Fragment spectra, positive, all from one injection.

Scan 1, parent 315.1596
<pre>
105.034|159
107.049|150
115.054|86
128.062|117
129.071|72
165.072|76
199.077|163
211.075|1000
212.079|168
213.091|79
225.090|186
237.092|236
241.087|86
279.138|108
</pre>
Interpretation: C19H23O4+; most likely C19H22O4 as [M+H]+. No structure assigned. Confidence 0.91. It comes off at 3.0 min.
Structure candidates for C19H22O4 [M+H]+, most likely first: Oc1ccc2cc1Oc1ccc(cc1)CCC(O)CC(O)CC2 0.17; Oc1ccc2cc1-c1cc(ccc1O)CCC(O)CC(O)CC2 0.03; not listed 0.80
Fragment ions: m/z 279.138 C19H19O2+ (2 H2O lost); m/z 241.087 C15H13O3+ (C4H10O lost); m/z 237.092 C16H13O2+ (C3H10O2 lost); m/z 225.090 C15H13O2+ (C4H10O2 lost); m/z 213.091 C14H13O2+; m/z 211.075 C14H11O2+; m/z 199.077 C13H11O2+; m/z 129.071 C10H9+; m/z 128.062 C10H8+•; m/z 115.054 C9H7+; m/z 107.049 C7H7O+; m/z 105.034 C7H5O+

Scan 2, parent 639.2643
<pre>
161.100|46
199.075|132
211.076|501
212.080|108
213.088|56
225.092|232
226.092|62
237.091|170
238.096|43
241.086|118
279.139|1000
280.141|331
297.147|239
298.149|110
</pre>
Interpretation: Ion formula C31H43O14+; adduct and structure open. Confidence 0.99. It comes off at 3.1 min.
Fragment ions: m/z 297.147 C19H21O3+; m/z 279.139 C19H19O2+; m/z 241.086 C15H13O3+; m/z 237.091 C16H13O2+; m/z 225.092 C15H13O2+; m/z 211.076 C14H11O2+; m/z 199.075 C13H11O2+

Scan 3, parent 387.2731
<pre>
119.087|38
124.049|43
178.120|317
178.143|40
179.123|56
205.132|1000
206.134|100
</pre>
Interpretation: Ion formula C20H36N4NaO2+; adduct and structure open. Confidence 0.98. It comes off at 3.6 min.
Fragment ions: m/z 205.132 C10H18N2NaO+; m/z 178.120 C9H17NNaO+

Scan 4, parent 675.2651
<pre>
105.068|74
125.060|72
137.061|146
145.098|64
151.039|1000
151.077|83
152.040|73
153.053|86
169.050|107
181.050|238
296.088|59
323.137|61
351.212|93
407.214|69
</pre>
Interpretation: Ion formula C34H43O14+; adduct and structure open. Likely class: Lignan glycosides. Confidence 0.91. It comes off at 3.7 min.
Structure candidates for C34H42O14 [M+H]+, most likely first: COc1cc(CC(CO)C(CO)Cc2ccc(OC3OC(COC(=O)c4ccc(O)c(OC)c4)C(O)C(O)C3O)c(OC)c2)ccc1O 0.17; not listed 0.83
Fragment ions: m/z 351.212 C27H27+; m/z 181.050 C9H9O4+; m/z 169.050 C8H9O4+; m/z 151.039 C8H7O3+; m/z 137.061 C8H9O2+; m/z 125.060 C7H9O2+

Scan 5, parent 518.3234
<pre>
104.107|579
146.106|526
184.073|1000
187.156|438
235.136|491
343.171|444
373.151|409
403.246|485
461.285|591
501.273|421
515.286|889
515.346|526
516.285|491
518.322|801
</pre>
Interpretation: LPC 18:3, C26H48NO7P, [M+H]+; lysophosphatidylcholine by its class-specific fragments. It comes off at 5.2 min.
Fragment ions: m/z 518.322 C26H49NO7P+ precursor; m/z 235.136 C17H17N+•; m/z 184.073 C5H15NO4P+; m/z 104.107 C5H14NO+

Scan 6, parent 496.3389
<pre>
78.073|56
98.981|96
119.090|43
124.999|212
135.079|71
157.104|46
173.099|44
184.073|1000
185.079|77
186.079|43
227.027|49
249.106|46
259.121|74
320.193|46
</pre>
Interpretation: Ion formula C24H51NO7P+; adduct and structure open. Confidence 0.99. It comes off at 5.5 min.
Fragment ions: m/z 184.073 C5H15NO4P+; m/z 124.999 C2H6O4P+

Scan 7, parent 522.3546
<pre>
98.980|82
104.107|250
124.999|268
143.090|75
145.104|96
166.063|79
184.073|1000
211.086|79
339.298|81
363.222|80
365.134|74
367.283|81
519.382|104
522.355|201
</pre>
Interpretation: Level 3: LPC 18:1 | C26H52NO7P | [M+H]+. It comes off at 5.7 min.
Fragment ions: m/z 522.355 C26H53NO7P+ precursor; m/z 367.283 C22H39O4+; m/z 184.073 C5H15NO4P+; m/z 166.063 C5H13NO3P+; m/z 124.999 C2H6O4P+; m/z 104.107 C5H14NO+

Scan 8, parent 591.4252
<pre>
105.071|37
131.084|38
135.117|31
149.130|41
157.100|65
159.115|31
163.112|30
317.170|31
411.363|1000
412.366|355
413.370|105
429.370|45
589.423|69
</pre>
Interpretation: C35H59O7+; most likely C35H58O7 as [M+H]+. No structure assigned. Confidence 0.90. It comes off at 6.8 min.
Structure candidates for C35H58O7 [M+H]+, most likely first: CCC(CCC(C)C1CCC2C3C(=O)C=C4CC(OC5OC(CO)C(O)C(O)C5O)CCC4(C)C3CCC12C)C(C)C 0.47; not listed 0.53
Fragment ions: m/z 411.363 C29H47O+; m/z 157.100 C12H13+

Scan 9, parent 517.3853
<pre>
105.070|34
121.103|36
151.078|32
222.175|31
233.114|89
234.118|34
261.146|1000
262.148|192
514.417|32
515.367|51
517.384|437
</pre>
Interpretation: C30H54NaO5+; most likely C30H54O5 as [M+Na]+. No structure assigned. Confidence 0.92. It comes off at 7.9 min.
Fragment ions: m/z 517.384 C30H54NaO5+ precursor; m/z 261.146 C14H22NaO3+; m/z 233.114 C12H18NaO3+

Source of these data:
Source given for the study: Homo sapiens
Acquired on: maXis
Study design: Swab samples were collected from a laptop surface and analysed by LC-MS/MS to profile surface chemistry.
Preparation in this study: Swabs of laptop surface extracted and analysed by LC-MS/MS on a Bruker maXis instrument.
Material: laptop surface swab
Setting: laptop surface
Dataset: laptop v3
Tags: Laptop
